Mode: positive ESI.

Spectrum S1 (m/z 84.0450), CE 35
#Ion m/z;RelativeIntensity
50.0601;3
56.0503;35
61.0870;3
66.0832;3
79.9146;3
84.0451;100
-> No annotation. Observed at 261 s.

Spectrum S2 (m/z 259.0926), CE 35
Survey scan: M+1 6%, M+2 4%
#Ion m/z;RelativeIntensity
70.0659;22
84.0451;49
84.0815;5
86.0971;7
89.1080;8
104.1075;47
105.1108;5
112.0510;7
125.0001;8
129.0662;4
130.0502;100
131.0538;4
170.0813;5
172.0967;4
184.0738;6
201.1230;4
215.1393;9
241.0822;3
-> Composition C10H15N2O6+; not identified further. Estimated probability 1.00. Observed at 262 s.
Fragment ions: 70.0659 C4H8N+ | 84.0451 C4H6NO+ | 84.0815 C5H10N+ | 86.0971 C5H12N+ | 130.0502 C5H8NO3+ | 170.0813 C8H12NO3+

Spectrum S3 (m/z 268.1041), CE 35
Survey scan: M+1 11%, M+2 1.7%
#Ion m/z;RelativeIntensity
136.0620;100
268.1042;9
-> Composition C10H14N5O4+; not identified further. Estimated probability 0.93. Observed at 262 s.
Fragment ions: 136.0620 C5H6N5+ | 268.1042 C10H14N5O4+ (precursor)
Possible structures for C10H13N5O4 [M+H]+ (probability): 14% 2-(hydroxymethyl)-5-(2-imino-1H-purin-9-yl)oxolane-3,4-diol, N=c1nc2c(c[nH]1)ncn2C1OC(CO)C(O)C1O | 8% Adenosine, Nc1ncnc2c1ncn2C1OC(CO)C(O)C1O | 6% 2-(6-aminopurin-9-yl)-5-methoxyoxolane-3,4-diol, COC1OC(n2cnc3c(N)ncnc32)C(O)C1O | 72% other

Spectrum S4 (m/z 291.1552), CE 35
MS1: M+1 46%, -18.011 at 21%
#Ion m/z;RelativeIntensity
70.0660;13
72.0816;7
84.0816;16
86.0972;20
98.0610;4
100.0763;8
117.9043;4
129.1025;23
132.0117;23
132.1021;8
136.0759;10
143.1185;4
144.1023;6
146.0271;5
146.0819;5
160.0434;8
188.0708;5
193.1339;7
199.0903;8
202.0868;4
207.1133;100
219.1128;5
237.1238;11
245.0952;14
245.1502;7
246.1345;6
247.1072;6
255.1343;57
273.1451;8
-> No confident match or formula. Observed at 267 s.

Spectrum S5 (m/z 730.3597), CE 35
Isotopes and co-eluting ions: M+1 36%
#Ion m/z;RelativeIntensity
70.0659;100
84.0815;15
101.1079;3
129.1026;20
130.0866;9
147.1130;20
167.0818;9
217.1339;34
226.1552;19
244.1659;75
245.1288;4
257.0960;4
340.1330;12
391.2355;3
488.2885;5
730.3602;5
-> C35H52N7O8S+; most likely C35H51N7O8S as [M+H]+. No structure assigned. Likely class: Carboxylic acids and derivatives. Estimated probability 0.99. Observed at 267 s.
Fragment ions: 70.0659 C4H8N+ | 84.0815 C5H10N+ | 129.1026 C6H13N2O+ | 130.0866 C6H12NO2+ | 147.1130 C6H15N2O2+ | 167.0818 C8H11N2O2+ | 217.1339 C13H17N2O+ | 226.1552 C11H20N3O2+ | 244.1659 C11H22N3O3+ | 245.1288 C14H17N2O2+ | 257.0960 C11H17N2O3S+ | 730.3602 C35H52N7O8S+ (precursor)

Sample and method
Source: Bacteroides fragilis
Instrument: Thermo Q-Exactive HF
Time: 24 h
Method: HILIC-HRMS
Strain: ATCC 25285
Material: microbial cells
Treatment: 13C-labelled inulin tracer
This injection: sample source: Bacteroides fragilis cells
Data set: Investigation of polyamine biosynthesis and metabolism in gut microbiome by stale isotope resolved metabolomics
